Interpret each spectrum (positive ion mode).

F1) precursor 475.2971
**Small (<25%)** 419.235 [C24H36O4P+ (C4H8 lost)]
**Large (>25%)** 251.047 [C12H12O4P+] 307.110 [C16H20O4P+ (C12H24 lost)] 363.172 [C20H28O4P+ (C8H16 lost)]
Call: C28H44O4P+; most likely C28H43O4P as [M+H]+. No structure assigned. Likely class: Organic phosphoric acids and derivatives. RT = 10.1 min.
Structure candidates for C28H43O4P [M+H]+, most likely first: bis(2,4-ditert-butylphenyl) hydrogen phosphate, CC(C)(C)c1ccc(OP(=O)(O)Oc2ccc(C(C)(C)C)cc2C(C)(C)C)c(C(C)(C)C)c1, p=0.39 | something else, p=0.61

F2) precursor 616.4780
**Small (<25%)** 83.086 [C6H11+] 85.101 [C6H13+] 125.133 [C9H17+] 525.417 [C31H57O6+ (C3H9NO2 lost)]
**Large (>25%)** 97.101 [C7H13+] 111.117 [C8H15+] 185.190 [C12H25O+] 241.217 [C15H29O2+]
Call: C34H66NO8+; most likely C34H62O8 as [M+NH4]+. No structure assigned. RT = 10.1 min

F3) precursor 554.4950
**Small (<25%)** 79.054 [C6H7+] 85.065 91.054 [C7H7+] 123.117 [C9H15+] 145.101 [C11H13+] 163.148 [C12H19+] 189.164 [C14H21+]
**Large (>25%)** 81.070 [C6H9+] 93.070 [C7H9+] 95.086 [C7H11+] 105.070 [C8H9+] 107.086 [C8H11+] 109.101 [C8H13+] 119.086 [C9H11+] 121.101 133.101 135.117 [C10H15+] 147.117 [C11H15+] 149.133 [C11H17+] 159.117 [C12H15+] 161.133 [C12H17+] 498.282
Call: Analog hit: a known compound | CCC(C)C(NC1CCC2(C)C(=CCC3C2CCC2(C)C(C(C)CCCC(C)C)CCC32)C1)C(=O)O | [M+H]+ | delta +54.0470 | +C4H6. Ion C37H64NO2+, neutral C37H63NO2. The formula is firmer than the structure. RT = 10.2 min

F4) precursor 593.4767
**Small (<25%)** 199.148 [C15H19+]
**Large (>25%)** 81.070 [C6H9+] 93.070 [C7H9+] 95.086 [C7H11+] 105.070 [C8H9+] 107.086 [C8H11+] 109.101 [C8H13+] 119.086 [C9H11+] 121.101 123.117 [C9H15+] 133.101 135.117 [C10H15+] 145.101 [C11H13+] 147.117 [C11H15+] 149.133 [C11H17+] 159.117 [C12H15+] 161.133 [C12H17+] 163.149 [C12H19+] 173.133 [C13H17+] 175.148 [C13H19+] 187.148 [C14H19+] 309.225
Call: Best ion formula, uncertain: C36H65O6+. RT = 10.2 min

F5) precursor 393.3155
**Small (<25%)** 81.070 [C6H9+] 83.086 [C6H11+] 95.086 [C7H11+] 97.101 [C7H13+] 109.101 [C8H13+] 123.117 [C9H15+] 125.133 [C9H17+] 173.096 [C12H13O+] 179.180 [C13H23+] 201.128 [C14H17O+ (C14H24 lost)] 215.143 [C15H19O+ (C13H22 lost)] 225.129 227.143 [C16H19O+ (C12H22 lost)] 253.159 [C18H21O+ (C10H20 lost)] 267.175 [C19H23O+ (C9H18 lost)] 268.182 [C19H24O+•] 269.190 [C19H25O+ (C9H16 lost)] 297.221 [C21H29O+ (C7H12 lost)] 309.222 [C22H29O+ (C6H12 lost)] 311.237 [C22H31O+ (C6H10 lost)] 323.237 [C23H31O+ (C5H10 lost)]
**Large (>25%)** 393.316 [C28H41O+ precursor]
Call: Composition C28H41O+; not identified further. Likely class: Steroids and steroid derivatives. RT = 10.2 min

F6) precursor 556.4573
**Small (<25%)** 81.070 [C6H9+] 83.086 [C6H11+] 87.081 95.086 [C7H11+] 97.101 [C7H13+] 99.081 [C6H11O+] 109.101 [C8H13+] 113.096 [C7H13O+] 123.117 [C9H15+] 127.112 137.133 [C10H17+] 193.195 [C14H25+] 229.217 [C14H29O2+] 311.223 [C18H31O4+]
**Large (>25%)** 85.065 [C5H9O+] 141.127 [C9H17O+] 211.206 [C14H27O+]
Call: C32H62NO6+; most likely C32H58O6 as [M+NH4]+. No structure assigned. RT = 10.3 min

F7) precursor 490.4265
**Small (<25%)** 79.055 81.070 [C6H9+] 91.054 93.070 [C7H9+] 95.086 [C7H11+] 105.070 [C8H9+] 107.086 [C8H11+] 109.101 [C8H13+] 119.086 [C9H11+] 121.101 123.117 [C9H15+] 193.159 [C13H21O+] 392.445
**Large (>25%)** 133.101 135.117 [C10H15+] 175.148 [C13H19+]
Call: Best ion formula, uncertain: C31H56NO3+. RT = 10.3 min

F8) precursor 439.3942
**Small (<25%)** 81.070 [C6H9+] 121.101 123.117 [C9H15+] 135.117 [C10H15+] 145.101 [C11H13+] 149.133 [C11H17+] 151.148 [C11H19+] 159.117 [C12H15+] 161.133 [C12H17+] 173.133 [C13H17+] 189.164 [C14H21+] 201.164 [C15H21+] 227.180 [C17H23+] 241.195 [C18H25+ (C13H26O lost)] 269.226 [C20H29+ (C11H22O lost)]
**Large (>25%)** 95.086 [C7H11+] 109.101 [C8H13+] 137.133 [C10H17+] 187.148 [C14H19+] 255.211 [C19H27+ (C12H24O lost)] 407.368 [C30H47+ (CH4O lost)] 439.394 [C31H51O+ precursor]
Call: Composition C31H51O+; not identified further. RT = 10.3 min

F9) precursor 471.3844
**Small (<25%)** 107.085 [C8H11+] 151.148 [C11H19+] 173.132 [C13H17+] 217.196 [C16H25+] 439.358
**Large (>25%)** 81.070 [C6H9+] 87.044 95.086 [C7H11+] 109.101 [C8H13+] 121.101 123.117 [C9H15+] 135.117 [C10H15+] 137.132 [C10H17+] 147.117 [C11H15+] 149.133 [C11H17+] 191.179 [C14H23+] 243.211 303.232 [C20H31O2+ (C11H20O lost)] 367.336 393.351 421.348 471.385 [C31H51O3+ precursor]
Call: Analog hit: Betulin | C=C(C)C1CCC2(CO)CCC3(C)C(CCC4C5(C)CCC(O)C(C)(C)C5CCC43C)C12 | [M+H-H2O]+ | delta +46.0055 | +CH2O2. Ion formula C31H51O3+. The scaffold is a hypothesis. RT = 10.3 min

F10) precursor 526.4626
**Large (>25%)** 81.070 [C6H9+] 85.065 [C5H9O+] 91.054 [C7H7+] 93.070 [C7H9+] 95.086 [C7H11+] 105.070 [C8H9+] 107.086 [C8H11+] 109.101 [C8H13+] 119.086 [C9H11+] 121.101 123.117 [C9H15+] 133.101 135.117 [C10H15+] 145.101 [C11H13+] 147.117 [C11H15+] 149.132 [C11H17+] 159.117 [C12H15+] 161.133 [C12H17+] 163.148 [C12H19+] 173.133 [C13H17+] 175.149 [C13H19+] 189.164 [C14H21+]
Call: Ion C35H60NO2+; neutral C35H59NO2, RDBE 7; structure open. RT = 10.3 min

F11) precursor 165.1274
**Small (<25%)** 81.070 83.060 95.086 105.070 107.060 107.086 [C8H11+ (C3H6O lost)] 109.065 [C7H9O+ (C4H8 lost)] 124.087 147.117 [C11H15+ (H2O lost)] 148.087
**Large (>25%)** 95.049 [C6H7O+ (C5H10 lost)] 165.128 [C11H17O+ precursor]
Call: Composition C11H17O+; not identified further. RT = 10.4 min

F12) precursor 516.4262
**Small (<25%)** 79.054 81.070 83.086 [C6H11+] 93.070 [C7H9+] 95.086 [C7H11+] 97.065 [C6H9O+] 107.086 [C8H11+] 109.101 [C8H13+] 127.112 [C8H15O+] 135.117 [C10H15+] 171.139 [C10H19O2+] 185.154 [C11H21O2+]
**Large (>25%)** 153.128 [C10H17O+]
Call: C29H58NO6+; most likely C29H54O6 as [M+NH4]+. No structure assigned. Likely class: Fatty Acyls. RT = 10.4 min

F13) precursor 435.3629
**Small (<25%)** 81.070 [C6H9+] 119.086 [C9H11+] 121.101 123.117 [C9H15+] 133.101 149.133 [C11H17+] 151.149 [C11H19+] 157.101 [C12H13+] 159.117 [C12H15+] 185.133 [C14H17+] 187.148 [C14H19+] 203.180 [C15H23+] 231.175 [C16H23O+] 251.179 [C19H23+ (C12H24O lost)] 347.274 [C26H35+ (C5H12O lost)]
**Large (>25%)** 95.086 [C7H11+] 109.101 [C8H13+] 147.117 [C11H15+] 161.133 [C12H17+] 199.148 [C15H19+] 403.336 [C30H43+ (CH4O lost)] 435.364 [C31H47O+ precursor]
Call: Best ion formula, uncertain: C31H47O+. RT = 10.4 min

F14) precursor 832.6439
**Small (<25%)** 91.054 [C7H7+] 105.070 [C8H9+] 107.086 [C8H11+] 109.101 [C8H13+] 119.086 [C9H11+] 123.117 [C9H15+] 131.086 [C10H11+] 133.101 143.086 [C11H11+] 145.101 [C11H13+] 147.117 [C11H15+] 157.101 [C12H13+] 171.117 [C13H15+] 213.164 [C16H21+] 231.175 [C16H23O+] 535.377 [C35H51O4+]
**Large (>25%)** 79.054 [C6H7+] 81.070 [C6H9+] 93.070 [C7H9+] 95.086 [C7H11+] 121.101 567.441 [C37H59O4+]
Call: Level 3: TG 50:10 | C53H82O6 | [M+NH4]+. RT = 10.6 min

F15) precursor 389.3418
**Small (<25%)** 81.070 [C6H9+] 83.086 [C6H11+] 91.904 95.085 [C7H11+] 97.101 [C7H13+] 99.044 [C5H7O2+] 109.101 [C8H13+] 111.117 [C8H15+] 123.117 [C9H15+] 165.091 [C10H13O2+] 184.889 193.123 [C12H17O2+ (C14H28 lost)] 220.029
**Large (>25%)** 125.060 [C7H9O2+] 389.342 [C26H45O2+ precursor]
Call: Composition C26H45O2+; not identified further. RT = 10.6 min

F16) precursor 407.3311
**Small (<25%)** 81.070 [C6H9+] 95.085 [C7H11+] 97.101 [C7H13+] 109.101 [C8H13+] 123.117 [C9H15+] 137.132 [C10H17+] 173.096 [C12H13O+] 201.128 [C14H17O+] 215.143 [C15H19O+ (C14H24 lost)] 227.143 [C16H19O+ (C13H24 lost)] 241.159 [C17H21O+ (C12H22 lost)] 253.159 [C18H21O+ (C11H22 lost)] 267.174 [C19H23O+ (C10H20 lost)] 268.182 [C19H24O+•] 269.191 [C19H25O+ (C10H18 lost)] 283.205 [C20H27O+ (C9H16 lost)] 297.222 [C21H29O+ (C8H14 lost)] 309.222 [C22H29O+ (C7H14 lost)] 311.236 [C22H31O+ (C7H12 lost)] 323.236 [C23H31O+ (C6H12 lost)]
**Large (>25%)** 83.086 [C6H11+] 407.331 [C29H43O+ precursor]
Call: Composition C29H43O+; not identified further. RT = 10.7 min

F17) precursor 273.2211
**Small (<25%)** 93.070 [C7H9+ (C12H20O lost)] 95.085 [C7H11+ (C12H18O lost)] 99.081 [C6H11O+ (C13H18 lost)] 109.101 [C8H13+ (C11H16O lost)] 119.086 [C9H11+ (C10H18O lost)] 125.096 [C8H13O+ (C11H16 lost)] 133.101 143.086 [C11H11+ (C8H18O lost)] 145.101 [C11H13+ (C8H16O lost)] 157.102 [C12H13+ (C7H16O lost)] 173.132 [C13H17+ (C6H12O lost)] 199.148 [C15H19+ (C4H10O lost)] 201.163 [C15H21+ (C4H8O lost)] 204.151 [C14H20O+•] 213.164 [C16H21+ (C3H8O lost)] 215.179 [C16H23+ (C3H6O lost)]
**Large (>25%)** 85.065 [C5H9O+ (C14H20 lost)] 159.116 [C12H15+ (C7H14O lost)] 171.117 [C13H15+ (C6H14O lost)] 185.132 [C14H17+ (C5H12O lost)] 241.195 [C18H25+ (CH4O lost)] 273.221 [C19H29O+ precursor]
Call: Composition C19H29O+; not identified further. RT = 10.8 min

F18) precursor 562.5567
**Small (<25%)** 79.054 [C6H7+] 90.977 111.117 [C8H15+] 119.086 [C9H11+] 133.101 147.117 [C11H15+] 161.132 [C12H17+] 163.148 [C12H19+] 175.149 [C13H19+] 203.180 [C15H23+] 527.520 [C37H67O+ (H2O + NH3 lost)]
**Large (>25%)** 81.070 [C6H9+] 83.086 [C6H11+] 93.070 [C7H9+] 95.086 [C7H11+] 97.101 [C7H13+] 107.085 [C8H11+] 109.101 [C8H13+] 121.101 123.117 [C9H15+] 135.117 [C10H15+] 149.132 [C11H17+]
Call: Best ion formula, uncertain: C37H72NO2+. RT = 10.9 min

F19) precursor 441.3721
**Small (<25%)** 119.086 [C9H11+] 175.148 [C13H19+] 195.137 [C12H19O2+] 217.195 [C16H25+]
**Large (>25%)** 81.070 [C6H9+] 95.086 [C7H11+] 107.086 [C8H11+] 109.101 [C8H13+] 121.101 123.117 [C9H15+] 133.101 135.117 [C10H15+] 137.132 [C10H17+] 147.117 [C11H15+] 149.133 [C11H17+] 161.132 [C12H17+] 203.180 [C15H23+] 205.195 [C15H25+] 245.226 [C18H29+ (C12H20O2 lost)] 277.216 [C18H29O2+ (C12H20 lost)] 367.336 [C27H43+ (C3H6O2 lost)] 441.372 [C30H49O2+ precursor]
Call: Composition C30H49O2+; not identified further. Likely class: Prenol lipids. RT = 10.9 min

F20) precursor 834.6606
**Small (<25%)** 95.049 [C6H7O+] 105.070 [C8H9+] 109.101 [C8H13+] 119.086 [C9H11+] 131.085 [C10H11+] 145.101 [C11H13+] 147.117 [C11H15+] 159.117 [C12H15+] 161.133 [C12H17+] 173.132 [C13H17+] 215.179 [C16H23+]
**Large (>25%)** 79.054 [C6H7+] 81.070 [C6H9+] 91.054 [C7H7+] 93.070 [C7H9+] 95.086 [C7H11+] 107.086 [C8H11+] 121.101 133.101 135.117 [C10H15+] 539.410 [C35H55O4+] 567.442 [C37H59O4+]
Call: triacylglycerol; TG 50:9; C53H84O6; [M+NH4]+. RT = 10.9 min

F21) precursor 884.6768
**Small (<25%)** 109.101 [C8H13+] 143.086 [C11H11+] 159.117 [C12H15+]
**Large (>25%)** 79.054 [C6H7+] 81.070 [C6H9+] 91.054 [C7H7+] 93.070 [C7H9+] 95.085 [C7H11+] 105.070 [C8H9+] 107.086 [C8H11+] 117.070 [C9H9+] 119.085 [C9H11+] 121.101 131.086 [C10H11+] 133.101 135.117 [C10H15+] 145.101 [C11H13+] 147.117 [C11H15+] 201.164 [C15H21+] 335.256 565.426 [C37H57O4+] 619.475
Call: Composition C57H90NO6+; not identified further. Likely class: Glycerolipids. RT = 10.9 min

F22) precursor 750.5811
**Small (<25%)** 79.054 [C6H7+] 163.148 [C12H19+] 173.133 [C13H17+] 175.147 [C13H19+] 189.164 [C14H21+]
**Large (>25%)** 81.070 [C6H9+] 93.070 [C7H9+] 95.086 [C7H11+] 105.070 [C8H9+] 107.086 [C8H11+] 109.101 [C8H13+] 119.085 [C9H11+] 121.101 123.117 [C9H15+] 133.101 135.117 [C10H15+] 147.117 [C11H15+] 149.132 [C11H17+] 159.117 [C12H15+] 161.133 [C12H17+] 187.075 [C12H11O2+] 253.123 [C17H17O2+]
Call: C51H76NO3+; most likely C51H72O3 as [M+NH4]+. No structure assigned. Likely class: Prenol lipids. RT = 11.0 min

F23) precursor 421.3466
**Small (<25%)** 81.070 [C6H9+] 83.086 [C6H11+] 95.086 109.101 [C8H13+] 111.080 [C7H11O+] 146.981 213.127 [C15H17O+] 229.160 [C16H21O+ (C14H24 lost)] 255.174 267.175 [C19H23O+ (C11H22 lost)] 281.190 [C20H25O+ (C10H20 lost)] 321.145 349.288
**Large (>25%)** 282.198 [C20H26O+•] 421.347 [C30H45O+ precursor]
Call: Best ion formula, uncertain: C30H45O+. RT = 11.2 min

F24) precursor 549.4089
**Small (<25%)** 81.070 [C6H9+] 93.070 [C7H9+] 95.086 [C7H11+] 105.070 [C8H9+] 107.086 [C8H11+] 119.086 [C9H11+] 121.101 133.101 139.112 [C9H15O+] 143.086 [C11H11+] 145.101 [C11H13+] 157.101 [C12H13+] 159.117 [C12H15+] 169.101 [C13H13+] 171.117 [C13H15+] 173.133 [C13H17+] 183.117 [C14H15+] 185.133 [C14H17+] 197.133 [C15H17+] 209.132 [C16H17+]
**Large (>25%)** 133.065 [C9H9O+] 203.143 [C14H19O+]
Call: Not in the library, but it fragments like Canthaxanthin (Euglenanone) (CC(C=CC=C(C)C=CC1=C(C)C(=O)CCC1(C)C)=CC=CC=C(C)C=CC=C(C)C=CC1=C(C)C(=O)CCC1(C)C) offset by -15.9949 = -O. Formula C40H52O, [M+H]+. Likely change: one oxygen fewer (a deoxy form). The formula is firmer than the structure. RT = 11.3 min

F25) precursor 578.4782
**Small (<25%)** 85.101 [C6H13+] 137.097 151.039 [C8H7O3+] 169.050 [C8H9O4+] 179.107 [C11H15O2+] 187.148 189.091 [C12H13O2+] 189.128 [C13H17O+] 203.143 [C14H19O+] 209.154 [C13H21O2+] 235.097 [C13H15O4+] 247.169 [C16H23O2+] 263.165 [C16H23O3+] 309.170 [C17H25O5+] 561.454 [C35H61O5+ (NH3 lost)]
**Large (>25%)** 207.102 [C12H15O3+] 225.112 [C12H17O4+] 231.138 [C15H19O2+] 249.149 [C15H21O3+] 291.159 [C17H23O4+] 477.394 [C30H53O4+ (C5H11NO lost)]
Call: C35H64NO5+; most likely C35H60O5 as [M+NH4]+. No structure assigned. RT = 11.5 min

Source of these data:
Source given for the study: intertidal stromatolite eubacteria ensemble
Mass spectrometer: Q Exactive
Preparation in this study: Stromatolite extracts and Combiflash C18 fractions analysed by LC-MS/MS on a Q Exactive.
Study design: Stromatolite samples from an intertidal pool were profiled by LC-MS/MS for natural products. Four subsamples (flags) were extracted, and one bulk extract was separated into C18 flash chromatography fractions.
This injection: setting: intertidal pool
Data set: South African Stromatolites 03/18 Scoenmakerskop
